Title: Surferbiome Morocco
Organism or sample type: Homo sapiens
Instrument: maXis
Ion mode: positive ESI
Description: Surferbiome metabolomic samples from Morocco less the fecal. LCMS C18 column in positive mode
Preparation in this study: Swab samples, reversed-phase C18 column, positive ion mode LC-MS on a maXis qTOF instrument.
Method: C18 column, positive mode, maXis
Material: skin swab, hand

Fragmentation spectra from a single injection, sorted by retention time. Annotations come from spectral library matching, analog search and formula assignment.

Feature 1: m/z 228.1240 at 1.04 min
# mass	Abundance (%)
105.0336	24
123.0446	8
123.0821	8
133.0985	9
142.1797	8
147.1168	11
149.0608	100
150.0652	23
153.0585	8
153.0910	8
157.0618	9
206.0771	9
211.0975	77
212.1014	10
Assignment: Ion formula C11H18NO4+; adduct and structure open. (p = 0.90).
Peaks: m/z 105.0336 C7H5O+ (C4H13NO3 lost); m/z 123.0446 C7H7O2+ (C4H11NO2 lost); m/z 123.0821 C8H11O+ (C3H7NO3 lost); m/z 149.0608 C9H9O2+ (C2H9NO2 lost); m/z 153.0910 C9H13O2+ (C2H5NO2 lost); m/z 211.0975 C11H15O4+ (NH3 lost)

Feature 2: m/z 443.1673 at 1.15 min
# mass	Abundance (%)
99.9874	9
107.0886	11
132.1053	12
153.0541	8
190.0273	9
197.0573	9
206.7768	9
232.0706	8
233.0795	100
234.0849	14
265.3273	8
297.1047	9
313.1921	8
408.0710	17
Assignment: No confident match or formula.

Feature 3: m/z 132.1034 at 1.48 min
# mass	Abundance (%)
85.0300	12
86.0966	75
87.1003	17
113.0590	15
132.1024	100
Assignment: C6H14NO2+; most likely C6H13NO2 as [M+H]+. No structure assigned. Likely class: Carboxylic acids and derivatives. (p = 0.96).
Peaks: m/z 86.0966 C5H12N+ (CH2O2 lost); m/z 132.1024 precursor
Chance of each structure for C6H13NO2 [M+H]+: Isoleucine, CCC(C)C(N)C(=O)O (26%); other (74%)

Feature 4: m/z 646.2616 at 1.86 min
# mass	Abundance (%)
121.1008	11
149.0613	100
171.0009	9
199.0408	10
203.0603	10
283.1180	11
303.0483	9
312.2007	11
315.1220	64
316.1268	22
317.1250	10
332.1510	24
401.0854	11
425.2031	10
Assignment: No confident match or formula.

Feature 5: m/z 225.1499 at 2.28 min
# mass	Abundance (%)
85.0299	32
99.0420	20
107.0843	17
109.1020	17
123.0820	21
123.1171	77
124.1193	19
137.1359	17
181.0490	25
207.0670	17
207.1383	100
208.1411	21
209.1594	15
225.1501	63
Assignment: Ion formula C13H21O3+; adduct and structure open. (p = 0.96).
Peaks: m/z 85.0299 C4H5O2+ (C9H16O lost); m/z 109.1020 C8H13+ (C5H8O3 lost); m/z 123.0820 C8H11O+ (C5H10O2 lost); m/z 123.1171 C9H15+ (C4H6O3 lost); m/z 207.1383 C13H19O2+ (H2O lost); m/z 225.1501 precursor

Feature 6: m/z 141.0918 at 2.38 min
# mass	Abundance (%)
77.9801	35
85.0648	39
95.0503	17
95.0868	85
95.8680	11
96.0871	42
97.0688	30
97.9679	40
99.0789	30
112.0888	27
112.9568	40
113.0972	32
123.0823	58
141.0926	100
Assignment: Ion formula C8H13O2+; adduct and structure open. (p = 0.97).
Peaks: m/z 85.0648 C5H9O+ (C3H4O lost); m/z 95.0503 C6H7O+ (C2H6O lost); m/z 95.0868 C7H11+ (CH2O2 lost); m/z 113.0972 C7H13O+ (CO lost); m/z 123.0823 C8H11O+ (H2O lost); m/z 141.0926 precursor

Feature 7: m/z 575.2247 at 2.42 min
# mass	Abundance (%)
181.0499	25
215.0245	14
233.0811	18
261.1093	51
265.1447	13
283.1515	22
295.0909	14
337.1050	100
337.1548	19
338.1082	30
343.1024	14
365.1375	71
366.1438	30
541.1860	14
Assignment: Unassigned.

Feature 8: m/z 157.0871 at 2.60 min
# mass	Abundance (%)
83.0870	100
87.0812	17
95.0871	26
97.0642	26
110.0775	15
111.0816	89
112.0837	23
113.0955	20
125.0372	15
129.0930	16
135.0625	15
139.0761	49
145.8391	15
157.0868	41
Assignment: Ion formula C8H13O3+; adduct and structure open. (p = 1.00).
Peaks: m/z 83.0870 C6H11+ (C2H2O3 lost); m/z 87.0812 C5H11O+ (C3H2O2 lost); m/z 95.0871 C7H11+ (CH2O3 lost); m/z 97.0642 C6H9O+ (C2H4O2 lost); m/z 111.0816 C7H11O+ (CH2O2 lost); m/z 113.0955 C7H13O+ (CO2 lost); m/z 129.0930 C7H13O2+ (CO lost); m/z 139.0761 C8H11O2+ (H2O lost); m/z 157.0868 precursor
Chance of each structure: Suberic acid, O=C(O)CCCCCCC(=O)O as [M+H-H2O]+ (14%); 3,3,5-trimethyloxane-2,6-dione, CC1CC(C)(C)C(=O)OC1=O as [M+H]+ (7%); 3,3,5,5-tetramethyloxolane-2,4-dione, CC1(C)OC(=O)C(C)(C)C1=O as [M+H]+ (4%); other (75%)

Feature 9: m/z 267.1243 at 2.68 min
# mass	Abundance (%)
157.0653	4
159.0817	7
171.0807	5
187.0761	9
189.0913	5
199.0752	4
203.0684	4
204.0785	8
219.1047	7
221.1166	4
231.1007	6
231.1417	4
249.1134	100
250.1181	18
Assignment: C14H19O5+; most likely C14H18O5 as [M+H]+. No structure assigned. (p = 0.94).
Peaks: m/z 159.0817 C11H11O+ (C3H8O4 lost); m/z 171.0807 C12H11O+ (C2H8O4 lost); m/z 187.0761 C12H11O2+ (C2H8O3 lost); m/z 189.0913 C12H13O2+ (C2H6O3 lost); m/z 219.1047 C13H15O3+ (CH4O2 lost); m/z 249.1134 C14H17O4+ (H2O lost)

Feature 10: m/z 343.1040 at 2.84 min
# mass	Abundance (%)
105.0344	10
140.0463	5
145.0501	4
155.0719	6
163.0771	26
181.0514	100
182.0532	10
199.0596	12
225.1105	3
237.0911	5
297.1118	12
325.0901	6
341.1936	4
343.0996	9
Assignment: Ion formula C15H19O9+; adduct and structure open. (p = 0.99).
Peaks: m/z 105.0344 C7H5O+; m/z 155.0719 C8H11O3+ (C7H8O6 lost); m/z 163.0771 C10H11O2+ (C5H8O7 lost); m/z 181.0514 C9H9O4+ (C6H10O5 lost)

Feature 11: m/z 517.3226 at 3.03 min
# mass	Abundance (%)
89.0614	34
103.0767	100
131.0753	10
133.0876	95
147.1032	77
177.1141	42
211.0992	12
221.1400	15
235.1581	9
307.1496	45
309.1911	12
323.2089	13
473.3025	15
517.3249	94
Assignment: C23H49O12+; most likely C23H48O12 as [M+H]+. No structure assigned. Likely class: Organooxygen compounds. (p = 0.93).
Peaks: m/z 89.0614 C4H9O2+; m/z 103.0767 C5H11O2+; m/z 133.0876 C6H13O3+; m/z 147.1032 C7H15O3+; m/z 177.1141 C8H17O4+; m/z 211.0992 C11H15O4+; m/z 221.1400 C10H21O5+; m/z 235.1581 C11H23O5+; m/z 309.1911 C14H29O7+; m/z 323.2089 C15H31O7+ (C8H18O5 lost); m/z 473.3025 C21H45O11+ (C2H4O lost); m/z 517.3249 precursor
Chance of each structure for C23H48O12 [M+H]+: COCCOCCOCCOCCOCCOCCOCCOCCOCCOCCOCCO (52%); CC(O)COCCOCCOCCOCCOCCOCCOCCOCCOCCOCCO (4%); other (44%)

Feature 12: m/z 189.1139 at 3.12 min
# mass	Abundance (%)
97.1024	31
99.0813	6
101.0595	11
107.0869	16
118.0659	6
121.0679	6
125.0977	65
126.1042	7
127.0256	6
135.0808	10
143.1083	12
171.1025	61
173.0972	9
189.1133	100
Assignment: [M+H]+ of C9H16O4. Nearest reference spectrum Azelaic acid, O=C(O)CCCCCCCC(=O)O; the fit is partial, so an isomer is as likely. Shorthand FA 9:1;O2. Belongs to Fatty Acyls.
Peaks: m/z 97.1024 C7H13+ (C2H4O4 lost); m/z 107.0869 C8H11+ (CH6O4 lost); m/z 125.0977 C8H13O+ (CH2O2 + H2O lost); m/z 135.0808 C9H11O+ (3 H2O lost); m/z 143.1083 C8H15O2+ (CH2O2 lost); m/z 171.1025 C9H15O3+ (H2O lost); m/z 189.1133 precursor
